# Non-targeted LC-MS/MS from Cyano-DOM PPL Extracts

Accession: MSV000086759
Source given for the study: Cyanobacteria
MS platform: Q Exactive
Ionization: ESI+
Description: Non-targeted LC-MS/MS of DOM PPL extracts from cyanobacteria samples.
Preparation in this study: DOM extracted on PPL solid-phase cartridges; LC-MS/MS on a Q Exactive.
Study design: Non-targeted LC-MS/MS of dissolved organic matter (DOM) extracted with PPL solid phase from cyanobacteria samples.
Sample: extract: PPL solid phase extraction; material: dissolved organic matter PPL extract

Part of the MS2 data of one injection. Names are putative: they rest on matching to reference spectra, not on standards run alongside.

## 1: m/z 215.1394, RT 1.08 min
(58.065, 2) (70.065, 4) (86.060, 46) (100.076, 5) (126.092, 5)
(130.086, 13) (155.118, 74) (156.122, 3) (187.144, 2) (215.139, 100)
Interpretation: C10H19N2O3+; most likely C10H18N2O3 as [M+H]+. No structure assigned. (p = 0.90).
Chance of each structure for C10H18N2O3 [M+H]+: H-Pro-Val-OH, CC(C)C(NC(=O)C1CCCN1)C(=O)O (0.13); other (0.87)
Peak formulas, by exact mass: 70.065 C4H8N+ (C6H11NO3 lost); 86.060 C4H8NO+ (C6H11NO2 lost); 100.076 C5H10NO+ (C5H9NO2 lost); 126.092 C7H12NO+ (C3H7NO2 lost); 130.086 C6H12NO2+ (C4H7NO lost); 155.118 C8H15N2O+ (C2H4O2 lost); 215.139 precursor

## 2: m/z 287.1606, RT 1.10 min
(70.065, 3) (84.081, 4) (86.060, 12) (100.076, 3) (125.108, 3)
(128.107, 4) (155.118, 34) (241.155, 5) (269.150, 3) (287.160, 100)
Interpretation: The ion is C13H23N2O5+. (p = 0.95).
Peak formulas, by exact mass: 70.065 C4H8N+; 84.081 C5H10N+; 86.060 C4H8NO+; 100.076 C5H10NO+ (C8H13NO4 lost); 125.108 C7H13N2+ (C6H10O5 lost); 128.107 C7H14NO+ (C6H9NO4 lost); 155.118 C8H15N2O+ (C5H8O4 lost); 241.155 C12H21N2O3+ (CH2O2 lost); 269.150 C13H21N2O4+ (H2O lost); 287.160 precursor

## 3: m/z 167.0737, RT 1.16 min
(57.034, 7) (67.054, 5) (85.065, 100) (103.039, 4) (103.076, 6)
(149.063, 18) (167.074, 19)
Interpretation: C6H15O3S+; most likely C6H14O3S as [M+H]+. No structure assigned. (p = 0.98).
Chance of each structure for C6H14O3S [M+H]+: C[S+]([O-])CCC(O)CCO (in silico) (0.15); CC(O)C(O)CC[S+](C)[O-] (in silico) (0.06); other (0.79)
Peak formulas, by exact mass: 57.034 C3H5O+ (C3H10O2S lost); 67.054 C5H7+ (CH8O3S lost); 85.065 C5H9O+ (CH6O2S lost); 103.039 C4H7O3+ (C2H8S lost); 103.076 C5H11O2+ (CH4OS lost); 149.063 C6H13O2S+ (H2O lost); 167.074 precursor

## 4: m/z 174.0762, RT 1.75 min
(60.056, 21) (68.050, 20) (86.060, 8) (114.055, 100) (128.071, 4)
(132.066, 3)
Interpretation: The ion is C7H12NO4+. Likely class: Carboxylic acids and derivatives. (p = 1.00).
Peak formulas, by exact mass: 68.050 C4H6N+ (C3H6O4 lost); 86.060 C4H8NO+ (C3H4O3 lost); 114.055 C5H8NO2+ (C2H4O2 lost)

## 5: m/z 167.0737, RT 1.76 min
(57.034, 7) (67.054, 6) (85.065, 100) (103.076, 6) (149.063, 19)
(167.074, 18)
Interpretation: C6H15O3S+; most likely C6H14O3S as [M+H]+. No structure assigned. (p = 0.98).
Chance of each structure for C6H14O3S [M+H]+: C[S+]([O-])CCC(O)CCO (in silico) (0.15); CC(O)C(O)CC[S+](C)[O-] (in silico) (0.06); other (0.79)
Peak formulas, by exact mass: 57.034 C3H5O+ (C3H10O2S lost); 67.054 C5H7+ (CH8O3S lost); 85.065 C5H9O+ (CH6O2S lost); 103.076 C5H11O2+ (CH4OS lost); 149.063 C6H13O2S+ (H2O lost); 167.074 precursor

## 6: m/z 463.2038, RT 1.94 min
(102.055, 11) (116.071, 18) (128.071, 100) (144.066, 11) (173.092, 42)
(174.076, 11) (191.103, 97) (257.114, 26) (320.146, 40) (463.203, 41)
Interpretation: C18H31N4O10+; most likely C18H30N4O10 as [M+H]+. No structure assigned. (p = 0.97).
Chance of each structure for C18H30N4O10 [M+H]+: CC(O)C(=O)NC(C)C(=O)NC(CCC(=O)NC(CCCC(N)C(=O)O)C(=O)O)C(=O)O (in silico) (0.22); other (0.78)
Peak formulas, by exact mass: 102.055 C4H8NO2+; 116.071 C5H10NO2+; 128.071 C6H10NO2+; 144.066 C6H10NO3+; 173.092 C7H13N2O3+; 174.076 C7H12NO4+; 191.103 C7H15N2O4+; 257.114 C11H17N2O5+; 320.146 C12H22N3O7+ (C6H9NO3 lost); 463.203 precursor

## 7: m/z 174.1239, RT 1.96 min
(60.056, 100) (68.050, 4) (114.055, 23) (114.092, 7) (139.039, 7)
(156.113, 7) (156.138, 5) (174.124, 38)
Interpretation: C7H16N3O2+; most likely C7H15N3O2 as [M+H]+. No structure assigned. (p = 0.93).
Peak formulas, by exact mass: 114.055 C5H8NO2+ (C2H8N2 lost); 114.092 C6H12NO+ (CH4N2O lost); 156.113 C7H14N3O+ (H2O lost); 174.124 precursor

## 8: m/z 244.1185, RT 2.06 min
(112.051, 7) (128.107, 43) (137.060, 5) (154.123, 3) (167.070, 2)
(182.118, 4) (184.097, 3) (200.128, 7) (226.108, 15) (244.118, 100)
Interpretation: The ion is C11H18NO5+. (p = 0.96).
Peak formulas, by exact mass: 128.107 C7H14NO+ (C4H4O4 lost); 137.060 C8H9O2+ (C3H9NO3 lost); 154.123 C9H16NO+ (C2H2O4 lost); 167.070 C9H11O3+ (C2H7NO2 lost); 182.118 C10H16NO2+ (CH2O3 lost); 184.097 C9H14NO3+ (C2H4O2 lost); 200.128 C10H18NO3+ (CO2 lost); 226.108 C11H16NO4+ (H2O lost); 244.118 precursor

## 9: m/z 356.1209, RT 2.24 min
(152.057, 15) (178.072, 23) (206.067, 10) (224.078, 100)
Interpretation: C13H18N5O7+; most likely C13H17N5O7 as [M+H]+. No structure assigned. Likely class: Purine nucleosides. (p = 0.99).
Chance of each structure for C13H17N5O7 [M+H]+: CC(Nc1nc(O)c2ncn(C3OC(CO)C(O)C3O)c2n1)C(=O)O (0.24); O=C(O)CCNc1nc2c(ncn2C2OC(CO)C(O)C2O)c(=O)[nH]1 (0.04); CC(=O)C(O)Nc1nc2c(ncn2C2OC(CO)C(O)C2O)c(=O)[nH]1 (in silico) (0.04); other (0.68)
Peak formulas, by exact mass: 152.057 C5H6N5O+; 178.072 C7H8N5O+ (C6H10O6 lost); 206.067 C8H8N5O2+ (C5H10O5 lost); 224.078 C8H10N5O3+ (C5H8O4 lost)

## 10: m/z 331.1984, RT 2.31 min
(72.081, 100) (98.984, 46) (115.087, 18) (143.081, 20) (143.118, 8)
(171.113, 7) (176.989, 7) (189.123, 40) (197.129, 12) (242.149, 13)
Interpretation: C14H27N4O5+; most likely C14H26N4O5 as [M+H]+. No structure assigned. Likely class: Polypeptides. (p = 0.99).
Chance of each structure for C14H26N4O5 [M+H]+: CC(N)C(=O)NC(C)C(=O)NC(C(=O)NC(C)C(=O)O)C(C)C (in silico) (0.13); other (0.87)
Peak formulas, by exact mass: 72.081 C4H10N+; 115.087 C5H11N2O+; 143.081 C6H11N2O2+ (C8H16N2O3 lost); 143.118 C7H15N2O+ (C7H12N2O4 lost); 171.113 C8H15N2O2+ (C6H12N2O3 lost); 189.123 C8H17N2O3+ (C6H10N2O2 lost); 197.129 C10H17N2O2+ (C4H10N2O3 lost)

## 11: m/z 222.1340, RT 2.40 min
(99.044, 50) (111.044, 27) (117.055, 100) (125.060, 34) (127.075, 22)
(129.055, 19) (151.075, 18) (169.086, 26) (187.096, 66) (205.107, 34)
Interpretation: The ion is C9H20NO5+. (p = 0.99).
Peak formulas, by exact mass: 99.044 C5H7O2+ (C4H13NO3 lost); 111.044 C6H7O2+ (C3H13NO3 lost); 117.055 C5H9O3+ (C4H11NO2 lost); 125.060 C7H9O2+ (C2H11NO3 lost); 127.075 C7H11O2+ (C2H9NO3 lost); 129.055 C6H9O3+ (C3H11NO2 lost); 151.075 C9H11O2+ (H9NO3 lost); 169.086 C9H13O3+ (2 H2O + NH3 lost); 187.096 C9H15O4+ (H2O + NH3 lost); 205.107 C9H17O5+ (NH3 lost)

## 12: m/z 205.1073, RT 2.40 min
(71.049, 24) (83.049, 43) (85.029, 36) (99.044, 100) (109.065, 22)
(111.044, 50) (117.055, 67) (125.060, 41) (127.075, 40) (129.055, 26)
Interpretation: The ion is C9H17O5+. (p = 0.99) May be an in-source fragment of 11.
Peak formulas, by exact mass: 71.049 C4H7O+ (C5H10O4 lost); 83.049 C5H7O+ (C4H10O4 lost); 85.029 C4H5O2+ (C5H12O3 lost); 99.044 C5H7O2+ (C4H10O3 lost); 109.065 C7H9O+ (C2H8O4 lost); 111.044 C6H7O2+ (C3H10O3 lost); 117.055 C5H9O3+ (C4H8O2 lost); 125.060 C7H9O2+ (C2H8O3 lost); 127.075 C7H11O2+ (C2H6O3 lost); 129.055 C6H9O3+ (C3H8O2 lost)

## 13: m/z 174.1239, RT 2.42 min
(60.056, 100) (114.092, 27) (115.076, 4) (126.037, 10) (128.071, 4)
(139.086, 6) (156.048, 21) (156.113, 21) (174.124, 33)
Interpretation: C7H16N3O2+; most likely C7H15N3O2 as [M+H]+. No structure assigned. (p = 0.92).
Peak formulas, by exact mass: 114.092 C6H12NO+ (CH4N2O lost); 115.076 C6H11O2+ (CH5N3 lost); 139.086 C7H11N2O+ (H2O + NH3 lost); 156.113 C7H14N3O+ (H2O lost); 174.124 precursor

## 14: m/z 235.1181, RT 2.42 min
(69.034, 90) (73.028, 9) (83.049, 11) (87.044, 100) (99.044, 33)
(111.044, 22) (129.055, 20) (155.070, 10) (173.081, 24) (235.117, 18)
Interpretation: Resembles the [M+H-H2O]+ spectrum of Mannitol (OCC(O)C(O)C(O)C(O)CO, m/z 165.0757); the precursor differs by +C4H6O. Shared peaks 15, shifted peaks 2. That gives C10H19O6+. The scaffold is a hypothesis.
Peak formulas, by exact mass: 69.034 C4H5O+ (C6H14O5 lost); 73.028 C3H5O2+ (C7H14O4 lost); 83.049 C5H7O+ (C5H12O5 lost); 87.044 C4H7O2+ (C6H12O4 lost); 99.044 C5H7O2+ (C5H12O4 lost); 111.044 C6H7O2+ (C4H12O4 lost); 129.055 C6H9O3+ (C4H10O3 lost); 155.070 C8H11O3+ (C2H8O3 lost); 173.081 C8H13O4+ (C2H6O2 lost); 235.117 precursor

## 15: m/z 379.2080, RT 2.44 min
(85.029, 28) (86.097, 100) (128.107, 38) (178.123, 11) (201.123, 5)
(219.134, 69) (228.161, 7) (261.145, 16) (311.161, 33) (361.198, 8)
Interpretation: C16H31N2O8+; most likely C16H30N2O8 as [M+H]+. No structure assigned. (p = 0.94).
Peak formulas, by exact mass: 85.029 C4H5O2+; 86.097 C5H12N+; 128.107 C7H14NO+; 178.123 C11H16NO+; 201.123 C9H17N2O3+ (C7H14O5 lost); 219.134 C9H19N2O4+ (C7H12O4 lost); 261.145 C11H21N2O5+ (C5H10O3 lost); 311.161 C15H23N2O5+ (CH8O3 lost); 361.198 C16H29N2O7+ (H2O lost)

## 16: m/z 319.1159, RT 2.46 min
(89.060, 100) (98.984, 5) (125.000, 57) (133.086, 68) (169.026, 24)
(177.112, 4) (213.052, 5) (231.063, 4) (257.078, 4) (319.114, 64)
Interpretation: C10H24O9P+; most likely C10H23O9P as [M+H]+. No structure assigned. Likely class: Organic phosphoric acids and derivatives. (p = 0.97).
Chance of each structure for C10H23O9P [M+H]+: O=P(O)(O)OCCOCCOCCOCCOCCO (in silico) (0.22); other (0.78)
Peak formulas, by exact mass: 89.060 C4H9O2+; 98.984 H4O4P+; 125.000 C2H6O4P+ (C8H18O5 lost); 133.086 C6H13O3+ (C4H11O6P lost); 169.026 C4H10O5P+ (C6H14O4 lost); 177.112 C8H17O4+ (C2H7O5P lost); 213.052 C6H14O6P+ (C4H10O3 lost); 319.114 precursor

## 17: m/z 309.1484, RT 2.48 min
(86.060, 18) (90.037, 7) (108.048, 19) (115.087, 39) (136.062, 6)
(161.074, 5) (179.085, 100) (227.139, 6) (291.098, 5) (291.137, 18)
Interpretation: C12H25N2O5S+; most likely C12H24N2O5S as [M+H]+. No structure assigned. Likely class: Carboxylic acids and derivatives. (p = 1.00).
Peak formulas, by exact mass: 86.060 C4H8NO+; 90.037 C3H8NS+; 108.048 C3H10NOS+; 115.087 C5H11N2O+ (C7H14O4S lost); 161.074 C6H13N2OS+ (C6H12O4 lost); 179.085 C6H15N2O2S+ (C6H10O3 lost); 227.139 C11H19N2O3+ (CH6O2S lost); 291.137 C12H23N2O4S+ (H2O lost)

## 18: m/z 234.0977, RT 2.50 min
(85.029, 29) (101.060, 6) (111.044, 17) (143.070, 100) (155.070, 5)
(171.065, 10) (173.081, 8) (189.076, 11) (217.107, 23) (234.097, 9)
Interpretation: The ion is C9H16NO6+. (p = 0.98).
Peak formulas, by exact mass: 85.029 C4H5O2+ (C5H11NO4 lost); 101.060 C5H9O2+ (C4H7NO4 lost); 111.044 C6H7O2+ (C3H9NO4 lost); 143.070 C7H11O3+ (C2H5NO3 lost); 155.070 C8H11O3+ (CH5NO3 lost); 171.065 C8H11O4+ (CH5NO2 lost); 173.081 C8H13O4+ (CH3NO2 lost); 189.076 C8H13O5+ (CH3NO lost); 234.097 precursor

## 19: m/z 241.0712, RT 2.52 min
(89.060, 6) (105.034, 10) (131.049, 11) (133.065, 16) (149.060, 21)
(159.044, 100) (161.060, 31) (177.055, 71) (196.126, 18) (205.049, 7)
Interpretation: C11H13O6+; most likely C11H12O6 as [M+H]+. No structure assigned. (p = 1.00).
Chance of each structure for C11H12O6 [M+H]+: SHCHC, O=C(O)CCC(=O)C1=CC=CC(O)C1C(=O)O (0.32); O=C(O)C1(O)C=C(c2ccoc2)C(O)C(O)C1 (0.11); other (0.57)
Peak formulas, by exact mass: 89.060 C4H9O2+ (C7H4O4 lost); 105.034 C7H5O+ (C4H8O5 lost); 131.049 C9H7O+ (C2H6O5 lost); 133.065 C9H9O+ (C2H4O5 lost); 149.060 C9H9O2+ (C2H4O4 lost); 159.044 C10H7O2+ (CH6O4 lost); 161.060 C10H9O2+ (CH4O4 lost); 177.055 C10H9O3+ (CH2O2 + H2O lost); 205.049 C11H9O4+ (2 H2O lost)

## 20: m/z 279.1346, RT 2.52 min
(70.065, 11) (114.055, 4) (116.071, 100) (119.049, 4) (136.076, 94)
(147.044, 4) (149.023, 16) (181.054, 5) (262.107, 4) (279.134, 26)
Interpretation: C14H18N2O4, seen as [M+H]+. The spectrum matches tyrosyl-proline, NC(Cc1ccc(O)cc1)C(=O)N1CCCC1C(=O)O (MSI level 2).
Peak formulas, by exact mass: 70.065 C4H8N+ pyrrolinium (proline/pyrrolidine immonium); 114.055 C5H8NO2+ (*N1CCCC1C(=O)O); 116.071 C5H10NO2+ (*N1CCCC1C(=O)O); 119.049 C8H7O+ (C6H12N2O3 lost); 136.076 C8H10NO+ tyrosine immonium; 147.044 C9H7O2+ (C5H12N2O2 lost); 262.107 C14H16NO4+ (NH3 lost); 279.134 precursor

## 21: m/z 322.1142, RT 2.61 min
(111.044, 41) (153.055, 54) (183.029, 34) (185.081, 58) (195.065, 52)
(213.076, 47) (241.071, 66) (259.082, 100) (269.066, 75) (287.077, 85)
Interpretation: Best ion formula, uncertain: C12H20NO9+. (p = 0.87).
Peak formulas, by exact mass: 111.044 C6H7O2+; 153.055 C8H9O3+ (C4H11NO6 lost); 185.081 C9H13O4+ (C3H7NO5 lost); 195.065 C10H11O4+ (C2H9NO5 lost); 213.076 C10H13O5+ (C2H7NO4 lost); 241.071 C11H13O6+ (CH7NO3 lost); 259.082 C11H15O7+ (CH5NO2 lost); 269.066 C12H13O7+ (2 H2O + NH3 lost); 287.077 C12H15O8+ (H2O + NH3 lost)

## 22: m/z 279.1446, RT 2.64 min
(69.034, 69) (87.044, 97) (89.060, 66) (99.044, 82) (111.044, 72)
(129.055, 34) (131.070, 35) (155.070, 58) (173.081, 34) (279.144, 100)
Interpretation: C12H23O7+; most likely C12H22O7 as [M+H]+. No structure assigned. (p = 0.74).
Chance of each structure for C12H22O7 [M+H]+: OCCOCCOC1COC2C(OCCO)COC12 (in silico) (0.11); OCCOCCOCCOC1COC2C(O)COC12 (0.09); OCCOCCOC=COC=COCCOCCO (0.07); other (0.73)
Peak formulas, by exact mass: 69.034 C4H5O+; 87.044 C4H7O2+ (C8H16O5 lost); 89.060 C4H9O2+ (C8H14O5 lost); 99.044 C5H7O2+ (C7H16O5 lost); 111.044 C6H7O2+ (C6H16O5 lost); 129.055 C6H9O3+ (C6H14O4 lost); 131.070 C6H11O3+ (C6H12O4 lost); 173.081 C8H13O4+ (C4H10O3 lost); 279.144 precursor

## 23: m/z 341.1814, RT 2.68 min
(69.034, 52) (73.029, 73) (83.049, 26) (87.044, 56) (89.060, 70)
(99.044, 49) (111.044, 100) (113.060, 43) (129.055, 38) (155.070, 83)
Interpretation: C14H29O9+; most likely C14H28O9 as [M+H]+. No structure assigned. (p = 0.93).
Peak formulas, by exact mass: 69.034 C4H5O+; 73.029 C3H5O2+; 83.049 C5H7O+; 87.044 C4H7O2+; 89.060 C4H9O2+; 99.044 C5H7O2+; 111.044 C6H7O2+; 113.060 C6H9O2+; 129.055 C6H9O3+; 155.070 C8H11O3+ (C6H18O6 lost)

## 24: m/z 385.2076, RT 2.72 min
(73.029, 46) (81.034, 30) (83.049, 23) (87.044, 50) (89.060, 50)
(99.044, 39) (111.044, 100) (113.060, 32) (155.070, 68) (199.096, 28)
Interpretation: The ion is C16H33O10+. (p = 0.94).
Peak formulas, by exact mass: 73.029 C3H5O2+; 81.034 C5H5O+; 83.049 C5H7O+; 87.044 C4H7O2+; 89.060 C4H9O2+; 99.044 C5H7O2+; 111.044 C6H7O2+; 113.060 C6H9O2+; 155.070 C8H11O3+; 199.096 C10H15O4+ (C6H18O6 lost)

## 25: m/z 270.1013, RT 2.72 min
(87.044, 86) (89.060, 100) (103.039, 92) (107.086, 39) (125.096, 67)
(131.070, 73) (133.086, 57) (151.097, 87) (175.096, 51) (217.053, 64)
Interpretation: C9H20NO6S+; most likely C9H16O6S as [M+NH4]+. No structure assigned. (p = 0.98).
Peak formulas, by exact mass: 87.044 C4H7O2+ (C5H13NO4S lost); 89.060 C4H9O2+ (C5H11NO4S lost); 103.039 C4H7O3+ (C5H13NO3S lost); 107.086 C8H11+ (CH9NO6S lost); 125.096 C8H13O+ (CH7NO5S lost); 131.070 C6H11O3+ (C3H9NO3S lost); 133.086 C6H13O3+ (C3H7NO3S lost); 151.097 C6H15O4+ (C3H5NO2S lost); 175.096 C8H15O4+ (CH5NO2S lost); 217.053 C9H13O4S+ (2 H2O + NH3 lost)

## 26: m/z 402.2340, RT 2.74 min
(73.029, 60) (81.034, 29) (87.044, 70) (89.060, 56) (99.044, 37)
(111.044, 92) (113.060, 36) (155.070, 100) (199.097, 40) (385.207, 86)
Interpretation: C16H36NO10+; most likely C16H32O10 as [M+NH4]+. No structure assigned. Likely class: Organooxygen compounds. (p = 0.96).
Peak formulas, by exact mass: 73.029 C3H5O2+; 81.034 C5H5O+; 87.044 C4H7O2+; 89.060 C4H9O2+; 99.044 C5H7O2+; 111.044 C6H7O2+; 113.060 C6H9O2+; 155.070 C8H11O3+; 199.097 C10H15O4+; 385.207 C16H33O10+ (NH3 lost)

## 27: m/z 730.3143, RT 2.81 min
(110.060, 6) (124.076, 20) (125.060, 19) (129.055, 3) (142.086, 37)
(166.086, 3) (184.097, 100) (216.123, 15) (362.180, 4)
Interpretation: The ion is C30H52NO19+. Likely class: Organooxygen compounds. (p = 0.95).
Peak formulas, by exact mass: 110.060 C6H8NO+; 124.076 C7H10NO+; 125.060 C7H9O2+; 142.086 C7H12NO2+; 184.097 C9H14NO3+; 216.123 C10H18NO4+; 362.180 C16H28NO8+

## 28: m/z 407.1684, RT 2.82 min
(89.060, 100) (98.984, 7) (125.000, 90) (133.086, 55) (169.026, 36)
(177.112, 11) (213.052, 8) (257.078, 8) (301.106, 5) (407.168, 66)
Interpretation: C14H32O11P+; most likely C14H31O11P as [M+H]+. No structure assigned. Likely class: Organic phosphoric acids and derivatives. (p = 0.99).
Chance of each structure for C14H31O11P [M+H]+: O=P(O)(O)OCCOCCOCCOCCOCCOCCOCCO (in silico) (0.20); other (0.80)
Peak formulas, by exact mass: 89.060 C4H9O2+; 98.984 H4O4P+; 125.000 C2H6O4P+; 133.086 C6H13O3+; 169.026 C4H10O5P+; 177.112 C8H17O4+; 213.052 C6H14O6P+ (C8H18O5 lost); 257.078 C8H18O7P+ (C6H14O4 lost); 301.106 C10H22O8P+ (C4H10O3 lost); 407.168 precursor

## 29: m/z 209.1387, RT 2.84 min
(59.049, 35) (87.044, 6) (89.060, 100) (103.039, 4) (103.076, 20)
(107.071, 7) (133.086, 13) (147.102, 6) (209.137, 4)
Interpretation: C9H21O5+; most likely C9H20O5 as [M+H]+. No structure assigned. Likely class: Organooxygen compounds. (p = 0.98).
Chance of each structure for C9H20O5 [M+H]+: 2-[2-[2-(2-hydroxyethoxy)ethoxy]ethoxy]propan-1-ol, CC(CO)OCCOCCOCCO (in silico) (0.16); COCCOCCOCCOCCO (0.06); other (0.78)
Peak formulas, by exact mass: 59.049 C3H7O+ (C6H14O4 lost); 87.044 C4H7O2+ (C5H14O3 lost); 89.060 C4H9O2+ (C5H12O3 lost); 103.076 C5H11O2+ (C4H10O3 lost); 107.071 C4H11O3+ (C5H10O2 lost); 133.086 C6H13O3+ (C3H8O2 lost); 147.102 C7H15O3+ (C2H6O2 lost); 209.137 precursor

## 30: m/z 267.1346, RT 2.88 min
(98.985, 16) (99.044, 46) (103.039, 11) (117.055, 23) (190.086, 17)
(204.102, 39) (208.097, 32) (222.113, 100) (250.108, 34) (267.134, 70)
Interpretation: The ion is C13H19N2O4+. (p = 0.93).
Peak formulas, by exact mass: 99.044 C5H7O2+ (C8H12N2O2 lost); 103.039 C4H7O3+ (C9H12N2O lost); 117.055 C5H9O3+ (C8H10N2O lost); 190.086 C11H12NO2+ (C2H7NO2 lost); 204.102 C12H14NO2+ (CH5NO2 lost); 208.097 C11H14NO3+ (C2H5NO lost); 222.113 C12H16NO3+ (CH3NO lost); 250.108 C13H16NO4+ (NH3 lost); 267.134 precursor

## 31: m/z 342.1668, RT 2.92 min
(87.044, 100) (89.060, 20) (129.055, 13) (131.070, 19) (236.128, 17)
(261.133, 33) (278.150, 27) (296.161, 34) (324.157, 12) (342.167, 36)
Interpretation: C15H24N3O6+; most likely C15H23N3O6 as [M+H]+. No structure assigned. (p = 0.88).
Peak formulas, by exact mass: 87.044 C4H7O2+; 89.060 C4H9O2+; 129.055 C6H9O3+; 131.070 C6H11O3+; 236.128 C13H18NO3+ (C2H6N2O3 lost); 261.133 C12H21O6+ (C3H3N3 lost); 278.150 C14H20N3O3+ (CH2O2 + H2O lost); 296.161 C14H22N3O4+ (CH2O2 lost); 342.167 precursor

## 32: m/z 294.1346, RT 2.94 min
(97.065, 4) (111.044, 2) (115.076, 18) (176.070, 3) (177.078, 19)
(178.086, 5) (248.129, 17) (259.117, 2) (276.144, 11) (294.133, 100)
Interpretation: Best ion formula, uncertain: C15H20NO5+. (p = 0.87).
Peak formulas, by exact mass: 97.065 C6H9O+ (C9H11NO4 lost); 111.044 C6H7O2+ (C9H13NO3 lost); 115.076 C6H11O2+ (C9H9NO3 lost); 176.070 C10H10NO2+ (C5H10O3 lost); 177.078 C10H11NO2+•; 178.086 C10H12NO2+ (C5H8O3 lost); 248.129 C14H18NO3+ (CH2O2 lost); 294.133 precursor

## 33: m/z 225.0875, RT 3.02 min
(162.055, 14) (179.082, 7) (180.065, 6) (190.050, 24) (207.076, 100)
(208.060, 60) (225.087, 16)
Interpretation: The ion is C10H13N2O4+. (p = 1.00).
Peak formulas, by exact mass: 162.055 C9H8NO2+ (CH5NO2 lost); 179.082 C9H11N2O2+ (CH2O2 lost); 180.065 C9H10NO3+ (CH3NO lost); 190.050 C10H8NO3+ (H2O + NH3 lost); 207.076 C10H11N2O3+ (H2O lost); 208.060 C10H10NO4+ (NH3 lost); 225.087 precursor

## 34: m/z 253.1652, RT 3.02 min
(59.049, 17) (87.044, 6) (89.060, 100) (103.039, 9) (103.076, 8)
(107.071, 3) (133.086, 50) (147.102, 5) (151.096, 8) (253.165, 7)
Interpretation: Level 3: related to the [M+H]+ ion of Tetraethyleneglycol monobutyl ether, CCCCOCCOCCOCCOCCO, with +O -CH2 (+1.9793 Da). 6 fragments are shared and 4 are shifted. That gives C11H24O6 ([M+H]+). The formula is firmer than the structure.
Peak formulas, by exact mass: 59.049 C3H7O+ (C8H18O5 lost); 87.044 C4H7O2+ (C7H18O4 lost); 89.060 C4H9O2+ (C7H16O4 lost); 103.076 C5H11O2+ (C6H14O4 lost); 107.071 C4H11O3+ (C7H14O3 lost); 133.086 C6H13O3+ (C5H12O3 lost); 147.102 C7H15O3+ (C4H10O3 lost); 151.096 C6H15O4+ (C5H10O2 lost); 253.165 precursor

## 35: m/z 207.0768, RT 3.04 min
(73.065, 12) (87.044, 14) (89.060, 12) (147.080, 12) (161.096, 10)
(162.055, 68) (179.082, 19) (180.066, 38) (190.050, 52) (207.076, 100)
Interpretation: The ion is C10H11N2O3+. (p = 0.99).
Peak formulas, by exact mass: 87.044 C4H7O2+ (C6H4N2O lost); 162.055 C9H8NO2+ (CH3NO lost); 179.082 C9H11N2O2+ (CO lost); 180.066 C9H10NO3+ (HCN lost); 190.050 C10H8NO3+ (NH3 lost); 207.076 precursor

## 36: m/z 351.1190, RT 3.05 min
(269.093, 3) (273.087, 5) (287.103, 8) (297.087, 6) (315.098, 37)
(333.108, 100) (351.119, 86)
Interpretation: C16H19N2O7+; most likely C16H18N2O7 as [M+H]+. No structure assigned. (p = 0.90).
Peak formulas, by exact mass: 273.087 C14H13N2O4+ (C2H6O3 lost); 287.103 C15H15N2O4+ (CH2O2 + H2O lost); 297.087 C16H13N2O4+ (3 H2O lost); 315.098 C16H15N2O5+ (2 H2O lost); 333.108 C16H17N2O6+ (H2O lost); 351.119 precursor

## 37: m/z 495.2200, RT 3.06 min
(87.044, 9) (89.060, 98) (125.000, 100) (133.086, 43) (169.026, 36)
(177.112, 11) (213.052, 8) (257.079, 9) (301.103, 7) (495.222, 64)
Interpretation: C18H40O13P+; most likely C18H39O13P as [M+H]+. No structure assigned. (p = 0.98).
Chance of each structure for C18H39O13P [M+H]+: O=P(O)(O)OCCOCCOCCOCCOCCOCCOCCOCCOCCO (in silico) (0.19); tris[2-[2-(2-hydroxyethoxy)ethoxy]ethyl] phosphate, O=P(OCCOCCOCCO)(OCCOCCOCCO)OCCOCCOCCO (0.05); other (0.76)
Peak formulas, by exact mass: 87.044 C4H7O2+; 89.060 C4H9O2+; 125.000 C2H6O4P+; 133.086 C6H13O3+; 169.026 C4H10O5P+; 177.112 C8H17O4+; 213.052 C6H14O6P+; 257.079 C8H18O7P+; 495.222 precursor

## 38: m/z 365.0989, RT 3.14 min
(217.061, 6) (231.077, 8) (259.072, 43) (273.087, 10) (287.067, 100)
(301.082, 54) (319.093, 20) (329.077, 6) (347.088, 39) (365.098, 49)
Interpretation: C16H17N2O8+; most likely C16H16N2O8 as [M+H]+. No structure assigned. (p = 0.81).
Peak formulas, by exact mass: 217.061 C11H9N2O3+ (C5H8O5 lost); 231.077 C12H11N2O3+ (C4H6O5 lost); 259.072 C13H11N2O4+ (C3H6O4 lost); 273.087 C14H13N2O4+ (C2H4O4 lost); 287.067 C14H11N2O5+ (C2H6O3 lost); 301.082 C15H13N2O5+ (CH2O2 + H2O lost); 319.093 C15H15N2O6+ (CH2O2 lost); 329.077 C16H13N2O6+ (2 H2O lost); 347.088 C16H15N2O7+ (H2O lost); 365.098 precursor
